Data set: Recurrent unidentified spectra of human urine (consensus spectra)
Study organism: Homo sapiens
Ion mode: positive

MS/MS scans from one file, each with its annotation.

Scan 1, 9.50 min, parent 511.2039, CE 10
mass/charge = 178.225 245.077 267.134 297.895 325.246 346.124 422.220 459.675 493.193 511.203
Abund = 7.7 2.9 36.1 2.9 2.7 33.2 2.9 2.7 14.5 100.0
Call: Likely formula C22H30N4O10 ([M+H]+, ion C22H31N4O10+). Likely class: Polypeptides.
Chance of each structure for C22H30N4O10 [M+H]+: CC(O)C(NC(=O)C(CCC(=O)O)NC(=O)C(N)CC(=O)O)C(=O)NC(Cc1ccccc1)C(=O)O (in silico) 12%; CC(O)C(NC(=O)C(CC(=O)O)NC(=O)C(N)CCC(=O)O)C(=O)NC(Cc1ccccc1)C(=O)O (in silico) 8%; something else 80%
Annotated peaks: m/z 511.203 C22H31N4O10+ precursor; m/z 493.193 C22H29N4O9+ (H2O lost); m/z 346.124 C13H20N3O8+; m/z 267.134 C13H19N2O4+; m/z 245.077 C9H13N2O6+

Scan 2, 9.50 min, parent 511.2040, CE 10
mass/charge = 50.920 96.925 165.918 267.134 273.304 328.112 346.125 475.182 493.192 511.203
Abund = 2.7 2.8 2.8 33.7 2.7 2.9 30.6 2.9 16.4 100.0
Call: Likely formula C22H30N4O10 ([M+H]+, ion C22H31N4O10+). Likely class: Polypeptides.
Chance of each structure for C22H30N4O10 [M+H]+: CC(O)C(NC(=O)C(CCC(=O)O)NC(=O)C(N)CC(=O)O)C(=O)NC(Cc1ccccc1)C(=O)O (in silico) 6%; CC(O)C(NC(=O)C(CC(=O)O)NC(=O)C(N)CCC(=O)O)C(=O)NC(Cc1ccccc1)C(=O)O (in silico) 5%; something else 89%
Annotated peaks: m/z 511.203 C22H31N4O10+ precursor; m/z 346.125 C13H20N3O8+; m/z 267.134 C13H19N2O4+

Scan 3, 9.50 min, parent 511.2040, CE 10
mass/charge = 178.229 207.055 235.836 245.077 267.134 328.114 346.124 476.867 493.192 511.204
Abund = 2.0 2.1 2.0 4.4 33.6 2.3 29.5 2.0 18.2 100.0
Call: Likely formula C22H30N4O10 ([M+H]+, ion C22H31N4O10+). Likely class: Polypeptides.
Chance of each structure for C22H30N4O10 [M+H]+: CC(O)C(NC(=O)C(CCC(=O)O)NC(=O)C(N)CC(=O)O)C(=O)NC(Cc1ccccc1)C(=O)O (in silico) 12%; CC(O)C(NC(=O)C(CC(=O)O)NC(=O)C(N)CCC(=O)O)C(=O)NC(Cc1ccccc1)C(=O)O (in silico) 8%; something else 80%
Annotated peaks: m/z 511.204 C22H31N4O10+ precursor; m/z 493.192 C22H29N4O9+ (H2O lost); m/z 346.124 C13H20N3O8+; m/z 328.114 C13H18N3O7+; m/z 267.134 C13H19N2O4+; m/z 245.077 C9H13N2O6+; m/z 207.055 C13H7N2O+

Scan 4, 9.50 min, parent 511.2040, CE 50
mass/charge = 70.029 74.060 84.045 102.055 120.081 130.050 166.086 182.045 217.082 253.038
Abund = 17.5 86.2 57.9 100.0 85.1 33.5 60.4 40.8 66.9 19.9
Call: Likely formula C22H30N4O10 ([M+H]+, ion C22H31N4O10+). Likely class: Polypeptides.
Chance of each structure for C22H30N4O10 [M+H]+: CC(O)C(NC(=O)C(CCC(=O)O)NC(=O)C(N)CC(=O)O)C(=O)NC(Cc1ccccc1)C(=O)O (in silico) 10%; something else 90%
Annotated peaks: m/z 217.082 C8H13N2O5+; m/z 182.045 C8H8NO4+; m/z 166.086 C9H12NO2+; m/z 130.050 C5H8NO3+; m/z 120.081 C8H10N+; m/z 102.055 C4H8NO2+; m/z 84.045 C4H6NO+; m/z 74.060 C3H8NO+; m/z 70.029 C3H4NO+

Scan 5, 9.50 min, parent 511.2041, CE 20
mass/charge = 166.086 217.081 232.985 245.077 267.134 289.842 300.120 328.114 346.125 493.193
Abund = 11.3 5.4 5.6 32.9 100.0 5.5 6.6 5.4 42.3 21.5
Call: Likely formula C22H30N4O10 ([M+H]+, ion C22H31N4O10+). Likely class: Polypeptides.
Chance of each structure for C22H30N4O10 [M+H]+: CC(O)C(NC(=O)C(CCC(=O)O)NC(=O)C(N)CC(=O)O)C(=O)NC(Cc1ccccc1)C(=O)O (in silico) 12%; CC(O)C(NC(=O)C(CC(=O)O)NC(=O)C(N)CCC(=O)O)C(=O)NC(Cc1ccccc1)C(=O)O (in silico) 8%; something else 80%
Annotated peaks: m/z 493.193 C22H29N4O9+ (H2O lost); m/z 346.125 C13H20N3O8+; m/z 328.114 C13H18N3O7+; m/z 300.120 C12H18N3O6+; m/z 267.134 C13H19N2O4+; m/z 245.077 C9H13N2O6+; m/z 166.086 C9H12NO2+

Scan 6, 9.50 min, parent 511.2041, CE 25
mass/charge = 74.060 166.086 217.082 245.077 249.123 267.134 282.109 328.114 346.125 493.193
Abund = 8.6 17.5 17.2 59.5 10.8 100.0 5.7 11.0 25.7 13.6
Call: Likely formula C22H30N4O10 ([M+H]+, ion C22H31N4O10+). Likely class: Polypeptides.
Chance of each structure for C22H30N4O10 [M+H]+: CC(O)C(NC(=O)C(CCC(=O)O)NC(=O)C(N)CC(=O)O)C(=O)NC(Cc1ccccc1)C(=O)O (in silico) 12%; CC(O)C(NC(=O)C(CC(=O)O)NC(=O)C(N)CCC(=O)O)C(=O)NC(Cc1ccccc1)C(=O)O (in silico) 8%; something else 80%
Annotated peaks: m/z 493.193 C22H29N4O9+ (H2O lost); m/z 346.125 C13H20N3O8+; m/z 328.114 C13H18N3O7+; m/z 282.109 C12H16N3O5+; m/z 267.134 C13H19N2O4+; m/z 249.123 C13H17N2O3+; m/z 245.077 C9H13N2O6+; m/z 217.082 C8H13N2O5+; m/z 166.086 C9H12NO2+; m/z 74.060 C3H8NO+

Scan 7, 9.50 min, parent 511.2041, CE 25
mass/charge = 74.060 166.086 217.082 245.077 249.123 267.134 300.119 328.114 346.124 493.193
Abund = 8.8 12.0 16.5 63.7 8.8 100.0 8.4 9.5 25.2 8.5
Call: Likely formula C22H30N4O10 ([M+H]+, ion C22H31N4O10+). Likely class: Polypeptides.
Chance of each structure for C22H30N4O10 [M+H]+: CC(O)C(NC(=O)C(CCC(=O)O)NC(=O)C(N)CC(=O)O)C(=O)NC(Cc1ccccc1)C(=O)O (in silico) 12%; CC(O)C(NC(=O)C(CC(=O)O)NC(=O)C(N)CCC(=O)O)C(=O)NC(Cc1ccccc1)C(=O)O (in silico) 8%; something else 80%
Annotated peaks: m/z 493.193 C22H29N4O9+ (H2O lost); m/z 346.124 C13H20N3O8+; m/z 328.114 C13H18N3O7+; m/z 300.119 C12H18N3O6+; m/z 267.134 C13H19N2O4+; m/z 249.123 C13H17N2O3+; m/z 245.077 C9H13N2O6+; m/z 217.082 C8H13N2O5+; m/z 166.086 C9H12NO2+; m/z 74.060 C3H8NO+

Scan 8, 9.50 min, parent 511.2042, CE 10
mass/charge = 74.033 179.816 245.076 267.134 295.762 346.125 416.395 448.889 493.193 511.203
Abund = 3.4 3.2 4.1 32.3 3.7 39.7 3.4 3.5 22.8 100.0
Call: Likely formula C22H30N4O10 ([M+H]+, ion C22H31N4O10+). Likely class: Polypeptides.
Chance of each structure for C22H30N4O10 [M+H]+: CC(O)C(NC(=O)C(CCC(=O)O)NC(=O)C(N)CC(=O)O)C(=O)NC(Cc1ccccc1)C(=O)O (in silico) 6%; CC(O)C(NC(=O)C(CC(=O)O)NC(=O)C(N)CCC(=O)O)C(=O)NC(Cc1ccccc1)C(=O)O (in silico) 5%; something else 89%
Annotated peaks: m/z 511.203 C22H31N4O10+ precursor; m/z 493.193 C22H29N4O9+ (H2O lost); m/z 346.125 C13H20N3O8+; m/z 267.134 C13H19N2O4+; m/z 245.076 C9H13N2O6+

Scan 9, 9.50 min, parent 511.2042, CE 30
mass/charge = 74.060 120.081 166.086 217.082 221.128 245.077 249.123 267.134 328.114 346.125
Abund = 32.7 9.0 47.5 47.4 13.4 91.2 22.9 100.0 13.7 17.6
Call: Likely formula C22H30N4O10 ([M+H]+, ion C22H31N4O10+). Likely class: Polypeptides.
Chance of each structure for C22H30N4O10 [M+H]+: CC(O)C(NC(=O)C(CCC(=O)O)NC(=O)C(N)CC(=O)O)C(=O)NC(Cc1ccccc1)C(=O)O (in silico) 12%; CC(O)C(NC(=O)C(CC(=O)O)NC(=O)C(N)CCC(=O)O)C(=O)NC(Cc1ccccc1)C(=O)O (in silico) 8%; something else 80%
Annotated peaks: m/z 346.125 C13H20N3O8+; m/z 328.114 C13H18N3O7+; m/z 267.134 C13H19N2O4+; m/z 249.123 C13H17N2O3+; m/z 245.077 C9H13N2O6+; m/z 221.128 C12H17N2O2+; m/z 217.082 C8H13N2O5+; m/z 166.086 C9H12NO2+; m/z 120.081 C8H10N+; m/z 74.060 C3H8NO+

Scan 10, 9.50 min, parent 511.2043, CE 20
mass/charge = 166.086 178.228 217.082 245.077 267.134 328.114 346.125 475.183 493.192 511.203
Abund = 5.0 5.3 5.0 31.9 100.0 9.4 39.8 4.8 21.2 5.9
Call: Likely formula C22H30N4O10 ([M+H]+, ion C22H31N4O10+). Likely class: Polypeptides.
Chance of each structure for C22H30N4O10 [M+H]+: CC(O)C(NC(=O)C(CCC(=O)O)NC(=O)C(N)CC(=O)O)C(=O)NC(Cc1ccccc1)C(=O)O (in silico) 12%; CC(O)C(NC(=O)C(CC(=O)O)NC(=O)C(N)CCC(=O)O)C(=O)NC(Cc1ccccc1)C(=O)O (in silico) 8%; something else 80%
Annotated peaks: m/z 511.203 C22H31N4O10+ precursor; m/z 493.192 C22H29N4O9+ (H2O lost); m/z 475.183 C22H27N4O8+ (2 H2O lost); m/z 346.125 C13H20N3O8+; m/z 328.114 C13H18N3O7+; m/z 267.134 C13H19N2O4+; m/z 245.077 C9H13N2O6+; m/z 217.082 C8H13N2O5+; m/z 166.086 C9H12NO2+

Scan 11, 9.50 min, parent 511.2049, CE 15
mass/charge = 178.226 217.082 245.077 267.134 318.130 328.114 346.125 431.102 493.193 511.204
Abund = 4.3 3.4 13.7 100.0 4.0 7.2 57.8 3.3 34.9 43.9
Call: Likely formula C22H30N4O10 ([M+H]+, ion C22H31N4O10+). Likely class: Polypeptides.
Chance of each structure for C22H30N4O10 [M+H]+: CC(O)C(NC(=O)C(CCC(=O)O)NC(=O)C(N)CC(=O)O)C(=O)NC(Cc1ccccc1)C(=O)O (in silico) 12%; CC(O)C(NC(=O)C(CC(=O)O)NC(=O)C(N)CCC(=O)O)C(=O)NC(Cc1ccccc1)C(=O)O (in silico) 8%; something else 80%
Annotated peaks: m/z 511.204 C22H31N4O10+ precursor; m/z 493.193 C22H29N4O9+ (H2O lost); m/z 346.125 C13H20N3O8+; m/z 328.114 C13H18N3O7+; m/z 267.134 C13H19N2O4+; m/z 245.077 C9H13N2O6+

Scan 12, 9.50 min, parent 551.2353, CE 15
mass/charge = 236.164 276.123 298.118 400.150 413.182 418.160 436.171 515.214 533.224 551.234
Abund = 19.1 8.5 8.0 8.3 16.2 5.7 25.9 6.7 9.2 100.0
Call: Likely formula C25H34N4O10 ([M+H]+, ion C25H35N4O10+).
Annotated peaks: m/z 551.234 C25H35N4O10+ precursor; m/z 533.224 C25H33N4O9+ (H2O lost); m/z 515.214 C25H31N4O8+ (2 H2O lost); m/z 436.171 C20H26N3O8+; m/z 400.150 C20H22N3O6+; m/z 298.118 C16H16N3O3+; m/z 276.123 C15H18NO4+; m/z 236.164 C14H22NO2+

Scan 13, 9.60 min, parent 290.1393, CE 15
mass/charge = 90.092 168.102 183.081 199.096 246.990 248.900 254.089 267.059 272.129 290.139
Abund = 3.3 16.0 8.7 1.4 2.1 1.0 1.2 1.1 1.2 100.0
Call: Likely formula C16H19NO4 ([M+H]+, ion C16H20NO4+).
Chance of each structure for C16H19NO4 [M+H]+: Benzoylecgonine, CN1C2CCC1C(C(=O)O)C(OC(=O)c1ccccc1)C2 33%; Norcocaine, COC(=O)C1C2CCC(CC1OC(=O)c1ccccc1)N2 23%; CN1C2CCC1(C(=O)c1ccccc1)C(C(=O)O)C(O)C2 4%; something else 40%
Annotated peaks: m/z 290.139 C16H20NO4+ precursor; m/z 272.129 C16H18NO3+ (H2O lost); m/z 199.096 C10H15O4+ (C6H5N lost); m/z 183.081 C13H11O+; m/z 168.102 C9H14NO2+; m/z 90.092 C4H12NO+

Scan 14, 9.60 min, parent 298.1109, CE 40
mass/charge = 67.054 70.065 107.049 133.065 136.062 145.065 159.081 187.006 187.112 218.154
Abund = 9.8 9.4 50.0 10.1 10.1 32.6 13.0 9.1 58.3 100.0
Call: Likely formula C14H19NO4S ([M+H]+, ion C14H20NO4S+).
Annotated peaks: m/z 218.154 C14H20NO+ (SO3 lost); m/z 187.112 C13H15O+; m/z 187.006 C7H7O4S+; m/z 159.081 C11H11O+; m/z 145.065 C10H9O+; m/z 133.065 C9H9O+; m/z 107.049 C7H7O+; m/z 70.065 C4H8N+; m/z 67.054 C5H7+

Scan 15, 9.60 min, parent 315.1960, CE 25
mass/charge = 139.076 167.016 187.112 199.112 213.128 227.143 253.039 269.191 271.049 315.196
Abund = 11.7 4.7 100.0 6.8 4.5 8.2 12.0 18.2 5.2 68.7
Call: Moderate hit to 1,4a-dimethyl-9-oxo-7-propan-2-yl-3,4,10,10a-tetrahydro-2H-phenanthrene-1-carboxylic acid, C(=O)(O)C1(C)CCCC2(C)c3ccc(C(C)C)cc3C(=O)CC12; C20H26O3 as [M+H]+. The formula is firmer than the structure. (Prenol lipids).
Annotated peaks: m/z 315.196 C20H27O3+ precursor; m/z 269.191 C19H25O+ (CH2O2 lost); m/z 227.143 C16H19O+ (C4H8O2 lost); m/z 213.128 C15H17O+; m/z 199.112 C14H15O+; m/z 187.112 C13H15O+

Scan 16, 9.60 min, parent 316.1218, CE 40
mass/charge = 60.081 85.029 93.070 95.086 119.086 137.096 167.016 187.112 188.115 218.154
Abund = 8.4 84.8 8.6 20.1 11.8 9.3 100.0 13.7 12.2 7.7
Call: Ion formula C14H22NO5S+; adduct and structure open.
Annotated peaks: m/z 218.154 C14H20NO+ (H2O4S lost); m/z 187.112 C13H15O+; m/z 167.016 C8H7O2S+; m/z 137.096 C9H13O+; m/z 119.086 C9H11+; m/z 95.086 C7H11+; m/z 93.070 C7H9+; m/z 85.029 C4H5O2+; m/z 60.081 C3H10N+

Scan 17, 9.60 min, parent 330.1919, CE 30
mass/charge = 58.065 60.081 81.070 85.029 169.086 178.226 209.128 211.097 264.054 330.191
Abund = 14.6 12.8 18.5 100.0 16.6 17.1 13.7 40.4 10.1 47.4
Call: Level 3: CAR 9:2;O2 | C16H27NO6 | [M+H]+. The places of the oxygens and of any double bond are not determined.
Annotated peaks: m/z 330.191 C16H28NO6+ precursor; m/z 211.097 C11H15O4+; m/z 169.086 C9H13O3+; m/z 85.029 C4H5O2+; m/z 81.070 C6H9+; m/z 60.081 C3H10N+; m/z 58.065 C3H8N+

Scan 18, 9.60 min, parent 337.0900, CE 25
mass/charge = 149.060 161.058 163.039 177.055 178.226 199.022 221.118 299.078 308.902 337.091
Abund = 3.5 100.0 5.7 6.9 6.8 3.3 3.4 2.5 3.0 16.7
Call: Likely formula C14H18O8 ([M+Na]+, ion C14H18NaO8+).
Chance of each structure for C14H18O8 [M+Na]+: tyrosol glucuronide, O=C(O)C1OC(Oc2ccc(CCO)cc2)C(O)C(O)C1O 5%; O=C(O)C1OC(Oc2ccccc2CCO)C(O)C(O)C1O (in silico) 5%; something else 90%
Annotated peaks: m/z 337.091 C14H18NaO8+ precursor; m/z 177.055 C10H9O3+; m/z 163.039 C9H7O3+; m/z 161.058 C8H10NaO2+

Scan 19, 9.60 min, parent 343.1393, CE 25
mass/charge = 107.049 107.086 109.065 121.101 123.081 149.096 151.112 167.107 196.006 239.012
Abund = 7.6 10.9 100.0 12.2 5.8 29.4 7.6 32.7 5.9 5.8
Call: Ion formula C16H23O8+; adduct and structure open.
Annotated peaks: m/z 167.107 C10H15O2+; m/z 151.112 C10H15O+; m/z 149.096 C10H13O+; m/z 123.081 C8H11O+; m/z 121.101 C9H13+; m/z 109.065 C7H9O+; m/z 107.086 C8H11+; m/z 107.049 C7H7O+

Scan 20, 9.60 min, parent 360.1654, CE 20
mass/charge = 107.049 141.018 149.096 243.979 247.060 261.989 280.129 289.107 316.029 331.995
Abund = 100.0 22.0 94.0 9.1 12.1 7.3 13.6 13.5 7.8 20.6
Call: Likely formula C16H22O8 ([M+NH4]+, ion C16H26NO8+).
Annotated peaks: m/z 289.107 C16H17O5+ (H9NO3 lost); m/z 247.060 C13H11O5+; m/z 149.096 C10H13O+; m/z 141.018 C6H5O4+; m/z 107.049 C7H7O+

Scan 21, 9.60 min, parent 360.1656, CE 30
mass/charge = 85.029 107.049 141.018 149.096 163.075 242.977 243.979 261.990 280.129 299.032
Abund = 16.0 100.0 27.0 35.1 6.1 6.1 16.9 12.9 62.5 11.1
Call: Likely formula C16H22O8 ([M+NH4]+, ion C16H26NO8+).
Annotated peaks: m/z 163.075 C10H11O2+; m/z 149.096 C10H13O+; m/z 141.018 C6H5O4+; m/z 107.049 C7H7O+; m/z 85.029 C4H5O2+

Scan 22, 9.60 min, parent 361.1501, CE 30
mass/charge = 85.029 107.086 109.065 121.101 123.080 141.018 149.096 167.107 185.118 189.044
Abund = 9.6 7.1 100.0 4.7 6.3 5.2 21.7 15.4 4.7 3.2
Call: Likely formula C16H24O9 ([M+H]+, ion C16H25O9+).
Annotated peaks: m/z 185.118 C10H17O3+; m/z 167.107 C10H15O2+; m/z 149.096 C10H13O+; m/z 141.018 C6H5O4+; m/z 123.080 C8H11O+; m/z 121.101 C9H13+; m/z 109.065 C7H9O+; m/z 107.086 C8H11+; m/z 85.029 C4H5O2+

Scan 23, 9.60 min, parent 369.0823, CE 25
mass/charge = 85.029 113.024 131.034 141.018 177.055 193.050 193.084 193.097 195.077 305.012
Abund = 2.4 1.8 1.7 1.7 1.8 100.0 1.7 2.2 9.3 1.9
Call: Likely formula C16H16O10 ([M+H]+, ion C16H17O10+).
Annotated peaks: m/z 193.050 C10H9O4+

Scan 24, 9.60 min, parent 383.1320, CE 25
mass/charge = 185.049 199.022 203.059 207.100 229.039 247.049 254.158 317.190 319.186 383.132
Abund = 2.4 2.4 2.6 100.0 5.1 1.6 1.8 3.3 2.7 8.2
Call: Likely formula C16H24O9 ([M+Na]+, ion C16H24NaO9+).
Annotated peaks: m/z 383.132 C16H24NaO9+ precursor; m/z 207.100 C10H16NaO3+

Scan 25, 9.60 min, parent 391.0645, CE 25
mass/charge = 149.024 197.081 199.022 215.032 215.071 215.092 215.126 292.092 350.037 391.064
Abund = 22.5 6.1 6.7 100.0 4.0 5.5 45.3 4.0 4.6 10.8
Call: Likely formula C16H16O10 ([M+Na]+, ion C16H16NaO10+).
Annotated peaks: m/z 391.064 C16H16NaO10+ precursor; m/z 215.071 C13H11O3+; m/z 215.032 C10H8NaO4+; m/z 199.022 C6H8NaO6+; m/z 197.081 C10H13O4+; m/z 149.024 C8H5O3+

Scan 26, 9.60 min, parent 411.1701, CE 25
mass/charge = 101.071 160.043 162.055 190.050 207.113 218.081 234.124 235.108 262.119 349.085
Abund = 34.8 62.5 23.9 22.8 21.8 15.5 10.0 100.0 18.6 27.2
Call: Likely formula C18H26N4O5S ([M+H]+, ion C18H27N4O5S+).
Chance of each structure for C18H26N4O5S [M+H]+: CCNC(=O)C(NC(=O)C(N)c1ccc(O)cc1)C1NC(C(=O)O)C(C)(C)S1 (in silico) 15%; something else 85%
Annotated peaks: m/z 262.119 C13H16N3O3+; m/z 235.108 C12H15N2O3+; m/z 234.124 C12H16N3O2+; m/z 218.081 C12H12NO3+; m/z 207.113 C11H15N2O2+; m/z 190.050 C10H8NO3+; m/z 162.055 C9H8NO2+; m/z 160.043 C6H10NO2S+; m/z 101.071 C4H9N2O+

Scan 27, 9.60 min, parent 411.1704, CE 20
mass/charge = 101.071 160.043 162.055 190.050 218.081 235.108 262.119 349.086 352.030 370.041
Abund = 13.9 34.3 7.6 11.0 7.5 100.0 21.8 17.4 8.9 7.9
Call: Likely formula C18H26N4O5S ([M+H]+, ion C18H27N4O5S+).
Chance of each structure for C18H26N4O5S [M+H]+: CCNC(=O)C(NC(=O)C(N)c1ccc(O)cc1)C1NC(C(=O)O)C(C)(C)S1 (in silico) 15%; something else 85%
Annotated peaks: m/z 262.119 C13H16N3O3+; m/z 235.108 C12H15N2O3+; m/z 218.081 C12H12NO3+; m/z 190.050 C10H8NO3+; m/z 162.055 C9H8NO2+; m/z 160.043 C6H10NO2S+; m/z 101.071 C4H9N2O+

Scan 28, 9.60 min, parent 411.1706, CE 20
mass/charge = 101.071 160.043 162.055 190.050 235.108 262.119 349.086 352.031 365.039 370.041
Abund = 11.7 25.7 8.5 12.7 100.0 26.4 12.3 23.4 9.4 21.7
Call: Likely formula C18H26N4O5S ([M+H]+, ion C18H27N4O5S+).
Chance of each structure for C18H26N4O5S [M+H]+: CCNC(=O)C(NC(=O)C(N)c1ccc(O)cc1)C1NC(C(=O)O)C(C)(C)S1 (in silico) 15%; something else 85%
Annotated peaks: m/z 262.119 C13H16N3O3+; m/z 235.108 C12H15N2O3+; m/z 190.050 C10H8NO3+; m/z 162.055 C9H8NO2+; m/z 160.043 C6H10NO2S+; m/z 101.071 C4H9N2O+

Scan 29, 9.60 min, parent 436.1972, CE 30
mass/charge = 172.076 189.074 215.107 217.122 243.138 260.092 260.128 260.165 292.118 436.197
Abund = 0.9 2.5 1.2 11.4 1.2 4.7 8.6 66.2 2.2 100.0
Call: Ion formula C22H30NO8+; adduct and structure open.
Annotated peaks: m/z 436.197 C22H30NO8+ precursor; m/z 260.165 C16H22NO2+; m/z 260.128 C15H18NO3+; m/z 260.092 C14H14NO4+; m/z 217.122 C14H17O2+

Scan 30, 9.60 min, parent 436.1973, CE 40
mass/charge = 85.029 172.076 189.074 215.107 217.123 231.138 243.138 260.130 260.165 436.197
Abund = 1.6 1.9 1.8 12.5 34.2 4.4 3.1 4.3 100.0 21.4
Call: Likely formula C22H29NO8 ([M+H]+, ion C22H30NO8+).
Annotated peaks: m/z 436.197 C22H30NO8+ precursor; m/z 260.165 C16H22NO2+; m/z 231.138 C15H19O2+; m/z 217.123 C14H17O2+; m/z 215.107 C14H15O2+
